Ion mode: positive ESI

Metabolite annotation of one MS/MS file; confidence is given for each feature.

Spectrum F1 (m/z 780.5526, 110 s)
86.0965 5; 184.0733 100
C44H79NO8P+; most likely C44H78NO8P as [M+H]+. No structure assigned. Likely class: Glycerophospholipids. (p = 1.00).
Assigned peaks: 86.0965 C5H12N+; 184.0733 C5H15NO4P+

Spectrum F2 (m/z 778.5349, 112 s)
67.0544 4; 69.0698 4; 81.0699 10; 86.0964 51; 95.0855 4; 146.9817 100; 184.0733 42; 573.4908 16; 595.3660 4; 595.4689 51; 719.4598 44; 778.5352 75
C42H78NNaO8P+; most likely C42H78NO8P as [M+Na]+. No structure assigned. Likely class: Glycerophospholipids. (p = 0.96).
Assigned peaks: 67.0544 C5H7+; 69.0698 C5H9+; 81.0699 C6H9+; 86.0964 C5H12N+; 146.9817 C2H5NaO4P+; 573.4908 C40H63NO+•; 778.5352 C42H78NNaO8P+ (precursor)

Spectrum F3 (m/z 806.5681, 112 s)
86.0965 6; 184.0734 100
[M+H]+ of PC 38:6, C46H80NO8P. (p = 0.97).
Assigned peaks: 86.0965 C5H12N+; 184.0734 C5H15NO4P+

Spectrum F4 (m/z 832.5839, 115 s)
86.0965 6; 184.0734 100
C48H83NO8P+; most likely C48H82NO8P as [M+H]+. No structure assigned. Likely class: Glycerophospholipids. (p = 1.00).
Assigned peaks: 86.0965 C5H12N+; 184.0734 C5H15NO4P+

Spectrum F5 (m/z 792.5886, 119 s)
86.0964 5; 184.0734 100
[M+H]+ of PC O-38:6, C46H82NO7P (rule-based lipid annotation).
Assigned peaks: 86.0964 C5H12N+; 184.0734 C5H15NO4P+

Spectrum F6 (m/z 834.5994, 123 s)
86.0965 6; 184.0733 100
[M+H]+ of PC 40:6, C48H84NO8P. (p = 0.98).
Assigned peaks: 86.0965 C5H12N+; 184.0733 C5H15NO4P+

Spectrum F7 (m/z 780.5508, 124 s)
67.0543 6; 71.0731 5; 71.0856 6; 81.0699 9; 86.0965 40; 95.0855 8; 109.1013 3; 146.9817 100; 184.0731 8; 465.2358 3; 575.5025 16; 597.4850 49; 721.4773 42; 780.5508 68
C42H80NNaO8P+; most likely C42H80NO8P as [M+Na]+. No structure assigned. Likely class: Glycerophospholipids. (p = 0.98).
Assigned peaks: 67.0543 C5H7+; 71.0856 C5H11+; 81.0699 C6H9+; 86.0965 C5H12N+; 95.0855 C7H11+; 146.9817 C2H5NaO4P+; 721.4773 C39H71NaO8P+ (loss of C3H9N); 780.5508 C42H80NNaO8P+ (precursor)

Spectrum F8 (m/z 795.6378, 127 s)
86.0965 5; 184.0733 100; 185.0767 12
Not annotated.

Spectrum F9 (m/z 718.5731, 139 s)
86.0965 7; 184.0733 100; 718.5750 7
C40H81NO7P+; most likely C40H80NO7P as [M+H]+. No structure assigned. Likely class: Glycerophospholipids. (p = 0.97).
Assigned peaks: 86.0965 C5H12N+; 184.0733 C5H15NO4P+; 718.5750 C40H81NO7P+ (precursor)

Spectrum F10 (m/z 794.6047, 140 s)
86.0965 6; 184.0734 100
Lipid: PC O-38:5 (C46H84NO7P, [M+H]+).
Assigned peaks: 86.0965 C5H12N+; 184.0734 C5H15NO4P+

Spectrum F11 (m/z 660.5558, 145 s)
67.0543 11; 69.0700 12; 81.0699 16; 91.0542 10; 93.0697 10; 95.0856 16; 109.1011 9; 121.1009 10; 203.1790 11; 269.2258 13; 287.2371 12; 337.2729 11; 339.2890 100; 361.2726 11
Lipid: DG 18:1_20:4 (C41H70O5, [M+NH4]+).
Assigned peaks: 67.0543 C5H7+; 69.0700 C5H9+; 81.0699 C6H9+; 91.0542 C7H7+; 93.0697 C7H9+; 95.0856 C7H11+; 109.1011 C8H13+; 121.1009 C9H13+; 203.1790 C15H23+; 269.2258 C20H29+; 287.2371 C20H31O+; 337.2729 C21H37O3+; 339.2890 C21H39O3+

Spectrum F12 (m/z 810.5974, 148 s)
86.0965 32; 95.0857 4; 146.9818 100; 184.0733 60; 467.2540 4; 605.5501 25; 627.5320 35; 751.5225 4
[M+Na]+ of PC 36:1, C44H86NO8P. This ion alone may not settle the call. (p = 0.90).
Assigned peaks: 86.0965 C5H12N+; 146.9818 C2H5NaO4P+; 605.5501 C39H73O4+; 627.5320 C39H72NaO4+ (loss of C5H14NO4P)

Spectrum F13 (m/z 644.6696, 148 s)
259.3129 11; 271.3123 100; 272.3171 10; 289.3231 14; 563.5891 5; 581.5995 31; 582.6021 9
Not annotated.

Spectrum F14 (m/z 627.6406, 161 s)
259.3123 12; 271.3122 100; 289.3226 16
Unassigned.

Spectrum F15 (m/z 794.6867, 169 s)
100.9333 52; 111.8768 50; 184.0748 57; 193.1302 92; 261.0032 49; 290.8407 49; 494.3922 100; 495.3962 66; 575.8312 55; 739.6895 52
Unknown.

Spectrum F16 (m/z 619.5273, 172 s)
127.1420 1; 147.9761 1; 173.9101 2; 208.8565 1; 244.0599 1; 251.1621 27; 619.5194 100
Not annotated.

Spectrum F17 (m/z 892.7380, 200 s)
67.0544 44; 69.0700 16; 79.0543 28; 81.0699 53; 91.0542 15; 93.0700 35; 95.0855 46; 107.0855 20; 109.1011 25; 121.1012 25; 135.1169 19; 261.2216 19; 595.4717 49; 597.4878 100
triacylglycerol; TG 54:8; C57H94O6; [M+NH4]+.
Assigned peaks: 67.0544 C5H7+; 69.0700 C5H9+; 79.0543 C6H7+; 81.0699 C6H9+; 91.0542 C7H7+; 93.0700 C7H9+; 95.0855 C7H11+; 107.0855 C8H11+; 109.1011 C8H13+; 121.1012 C9H13+; 135.1169 C10H15+; 261.2216 C18H29O+; 595.4717 C39H63O4+; 597.4878 C39H65O4+

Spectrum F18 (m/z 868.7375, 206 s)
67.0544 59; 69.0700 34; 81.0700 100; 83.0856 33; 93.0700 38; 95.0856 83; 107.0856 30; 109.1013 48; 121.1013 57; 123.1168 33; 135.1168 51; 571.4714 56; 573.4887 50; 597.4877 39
Level 3: TG 52:6 | C55H94O6 | [M+NH4]+.
Assigned peaks: 67.0544 C5H7+; 69.0700 C5H9+; 81.0700 C6H9+; 83.0856 C6H11+; 93.0700 C7H9+; 95.0856 C7H11+; 107.0856 C8H11+; 109.1013 C8H13+; 121.1013 C9H13+; 123.1168 C9H15+; 135.1168 C10H15+; 571.4714 C37H63O4+; 573.4887 C37H65O4+; 597.4877 C39H65O4+

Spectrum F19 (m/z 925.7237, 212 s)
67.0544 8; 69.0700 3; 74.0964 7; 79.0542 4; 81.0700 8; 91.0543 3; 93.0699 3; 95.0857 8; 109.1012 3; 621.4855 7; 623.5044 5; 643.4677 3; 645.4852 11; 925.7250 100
Ion formula probably C59H98NaO6+.
Assigned peaks: 67.0544 C5H7+; 69.0700 C5H9+; 79.0542 C6H7+; 81.0700 C6H9+; 91.0543 C7H7+; 93.0699 C7H9+; 95.0857 C7H11+; 109.1012 C8H13+; 621.4855 C39H66NaO4+; 623.5044 C41H67O4+; 645.4852 C41H66NaO4+; 925.7250 C59H98NaO6+ (precursor)

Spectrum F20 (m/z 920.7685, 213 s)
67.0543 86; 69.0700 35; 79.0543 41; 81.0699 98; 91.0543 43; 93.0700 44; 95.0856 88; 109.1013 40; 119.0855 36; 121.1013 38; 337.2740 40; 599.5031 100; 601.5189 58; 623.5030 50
Level 3: TG 56:8 | C59H98O6 | [M+NH4]+.
Assigned peaks: 67.0543 C5H7+; 69.0700 C5H9+; 79.0543 C6H7+; 81.0699 C6H9+; 91.0543 C7H7+; 93.0700 C7H9+; 95.0856 C7H11+; 109.1013 C8H13+; 119.0855 C9H11+; 121.1013 C9H13+; 337.2740 C21H37O3+; 599.5031 C39H67O4+; 601.5189 C39H69O4+; 623.5030 C41H67O4+

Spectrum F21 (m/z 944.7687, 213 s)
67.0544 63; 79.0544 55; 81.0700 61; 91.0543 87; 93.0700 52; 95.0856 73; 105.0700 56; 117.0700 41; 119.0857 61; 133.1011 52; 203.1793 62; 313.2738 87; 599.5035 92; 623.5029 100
Level 3: TG 58:10 | C61H98O6 | [M+NH4]+.
Assigned peaks: 67.0544 C5H7+; 79.0544 C6H7+; 81.0700 C6H9+; 91.0543 C7H7+; 93.0700 C7H9+; 95.0856 C7H11+; 105.0700 C8H9+; 117.0700 C9H9+; 119.0857 C9H11+; 133.1011 C10H13+; 203.1793 C15H23+; 313.2738 C19H37O3+; 599.5035 C39H67O4+; 623.5029 C41H67O4+

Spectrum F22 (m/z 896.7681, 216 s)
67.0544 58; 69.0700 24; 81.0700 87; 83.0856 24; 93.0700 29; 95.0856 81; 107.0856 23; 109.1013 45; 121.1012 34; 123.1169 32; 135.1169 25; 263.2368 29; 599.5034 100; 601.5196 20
Lipid: TG 54:6 (C57H98O6, [M+NH4]+).
Assigned peaks: 67.0544 C5H7+; 69.0700 C5H9+; 81.0700 C6H9+; 83.0856 C6H11+; 93.0700 C7H9+; 95.0856 C7H11+; 107.0856 C8H11+; 109.1013 C8H13+; 121.1012 C9H13+; 123.1169 C9H15+; 135.1169 C10H15+; 263.2368 C18H31O+; 599.5034 C39H67O4+; 601.5196 C39H69O4+

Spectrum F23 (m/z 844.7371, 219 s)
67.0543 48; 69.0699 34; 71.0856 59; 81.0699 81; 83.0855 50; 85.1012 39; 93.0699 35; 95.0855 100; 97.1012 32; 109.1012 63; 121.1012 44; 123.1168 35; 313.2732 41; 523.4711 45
triacylglycerol; TG 50:4; C53H94O6; [M+NH4]+.
Assigned peaks: 67.0543 C5H7+; 69.0699 C5H9+; 71.0856 C5H11+; 81.0699 C6H9+; 83.0855 C6H11+; 85.1012 C6H13+; 93.0699 C7H9+; 95.0855 C7H11+; 97.1012 C7H13+; 109.1012 C8H13+; 121.1012 C9H13+; 123.1168 C9H15+; 313.2732 C19H37O3+; 523.4711 C33H63O4+

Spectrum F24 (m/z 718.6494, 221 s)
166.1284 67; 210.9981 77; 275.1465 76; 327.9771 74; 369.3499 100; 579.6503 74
Lipid: CE 22:4 (C49H80O2, [M+NH4]+). Double-bond position and branching are not determined.

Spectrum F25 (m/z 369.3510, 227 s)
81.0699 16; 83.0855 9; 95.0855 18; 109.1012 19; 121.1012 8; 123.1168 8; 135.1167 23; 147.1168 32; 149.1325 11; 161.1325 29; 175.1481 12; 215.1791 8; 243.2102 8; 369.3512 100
The ion is C27H45+. Likely class: Steroids and steroid derivatives. Possibly formed in the source. (p = 1.00).
Assigned peaks: 81.0699 C6H9+; 83.0855 C6H11+; 95.0855 C7H11+; 109.1012 C8H13+; 121.1012 C9H13+; 123.1168 C9H15+; 135.1167 C10H15+; 147.1168 C11H15+; 149.1325 C11H17+; 161.1325 C12H17+; 175.1481 C13H19+ (loss of C14H26); 215.1791 C16H23+ (loss of C11H22); 243.2102 C18H27+ (loss of C9H18); 369.3512 C27H45+ (precursor)

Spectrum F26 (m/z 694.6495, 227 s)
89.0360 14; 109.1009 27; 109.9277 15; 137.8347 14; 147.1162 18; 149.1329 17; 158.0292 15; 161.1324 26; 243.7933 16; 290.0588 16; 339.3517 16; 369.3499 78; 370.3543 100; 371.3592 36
CE 20:2, C47H80O2, [M+NH4]+; cholesteryl ester by its class-specific fragments.
Assigned peaks: 109.1009 C8H13+; 147.1162 C11H15+; 149.1329 C11H17+; 161.1324 C12H17+

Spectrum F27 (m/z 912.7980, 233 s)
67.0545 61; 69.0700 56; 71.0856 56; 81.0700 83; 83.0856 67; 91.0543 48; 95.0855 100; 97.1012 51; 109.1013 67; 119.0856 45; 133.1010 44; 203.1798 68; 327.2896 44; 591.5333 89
Lipid: TG 55:5 (C58H102O6, [M+NH4]+).
Assigned peaks: 67.0545 C5H7+; 69.0700 C5H9+; 71.0856 C5H11+; 81.0700 C6H9+; 83.0856 C6H11+; 91.0543 C7H7+; 95.0855 C7H11+; 97.1012 C7H13+; 109.1013 C8H13+; 119.0856 C9H11+; 133.1010 C10H13+; 203.1798 C15H23+; 327.2896 C20H39O3+; 591.5333 C38H71O4+

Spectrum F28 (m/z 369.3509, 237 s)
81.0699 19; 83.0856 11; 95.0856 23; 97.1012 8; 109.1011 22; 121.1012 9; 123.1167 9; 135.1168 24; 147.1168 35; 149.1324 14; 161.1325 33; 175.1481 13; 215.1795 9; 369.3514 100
The ion is C27H45+. Likely class: Steroids and steroid derivatives. (p = 1.00).
Assigned peaks: 81.0699 C6H9+; 83.0856 C6H11+; 95.0856 C7H11+; 97.1012 C7H13+; 109.1011 C8H13+; 121.1012 C9H13+; 123.1167 C9H15+; 135.1168 C10H15+; 147.1168 C11H15+; 149.1324 C11H17+; 161.1325 C12H17+; 175.1481 C13H19+ (loss of C14H26); 215.1795 C16H23+ (loss of C11H22); 369.3514 C27H45+ (precursor)

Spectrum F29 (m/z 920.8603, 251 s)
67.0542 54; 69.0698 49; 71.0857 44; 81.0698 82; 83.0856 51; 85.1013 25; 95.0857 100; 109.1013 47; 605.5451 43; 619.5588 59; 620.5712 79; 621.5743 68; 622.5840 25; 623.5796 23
Ion formula probably C58H114NO6+.
Assigned peaks: 67.0542 C5H7+; 69.0698 C5H9+; 71.0857 C5H11+; 81.0698 C6H9+; 83.0856 C6H11+; 85.1013 C6H13+; 95.0857 C7H11+; 109.1013 C8H13+

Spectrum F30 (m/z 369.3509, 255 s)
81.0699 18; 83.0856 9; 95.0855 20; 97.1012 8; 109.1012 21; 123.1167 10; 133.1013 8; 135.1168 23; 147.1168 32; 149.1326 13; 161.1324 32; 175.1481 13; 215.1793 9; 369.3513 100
The ion is C27H45+. Likely class: Steroids and steroid derivatives. (p = 1.00).
Assigned peaks: 81.0699 C6H9+; 83.0856 C6H11+; 95.0855 C7H11+; 97.1012 C7H13+; 109.1012 C8H13+; 123.1167 C9H15+; 133.1013 C10H13+; 135.1168 C10H15+; 147.1168 C11H15+; 149.1326 C11H17+; 161.1324 C12H17+; 175.1481 C13H19+ (loss of C14H26); 215.1793 C16H23+ (loss of C11H22); 369.3513 C27H45+ (precursor)

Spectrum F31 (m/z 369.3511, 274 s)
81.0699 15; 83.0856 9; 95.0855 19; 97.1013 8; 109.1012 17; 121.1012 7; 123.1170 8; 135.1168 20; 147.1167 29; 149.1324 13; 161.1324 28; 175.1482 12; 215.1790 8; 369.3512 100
The ion is C27H45+. Likely class: Steroids and steroid derivatives. (p = 1.00).
Assigned peaks: 81.0699 C6H9+; 83.0856 C6H11+; 95.0855 C7H11+; 97.1013 C7H13+; 109.1012 C8H13+; 121.1012 C9H13+; 123.1170 C9H15+; 135.1168 C10H15+; 147.1167 C11H15+; 149.1324 C11H17+; 161.1324 C12H17+; 175.1482 C13H19+ (loss of C14H26); 215.1790 C16H23+ (loss of C11H22); 369.3512 C27H45+ (precursor)

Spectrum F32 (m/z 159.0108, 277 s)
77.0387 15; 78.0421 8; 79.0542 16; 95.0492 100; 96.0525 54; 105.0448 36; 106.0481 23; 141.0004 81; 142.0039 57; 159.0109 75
Best structure, with high confidence: Benzenesulfonic acid, O=S(=O)(O)c1ccccc1 (C6H6O3S, [M+H]+). Likely class: Benzene and substituted derivatives. (p = 0.95).
Assigned peaks: 77.0387 C6H5+ phenyl; 79.0542 C6H7+ (loss of SO3); 95.0492 C6H7O+ (loss of O2S); 141.0004 C6H5O2S+ (loss of H2O); 159.0109 C6H7O3S+ (precursor)
Candidates for C6H6O3S [M+H]+, with the chance of each: Benzenesulfonic acid, O=S(=O)(O)c1ccccc1 (95%); none of these (5%)
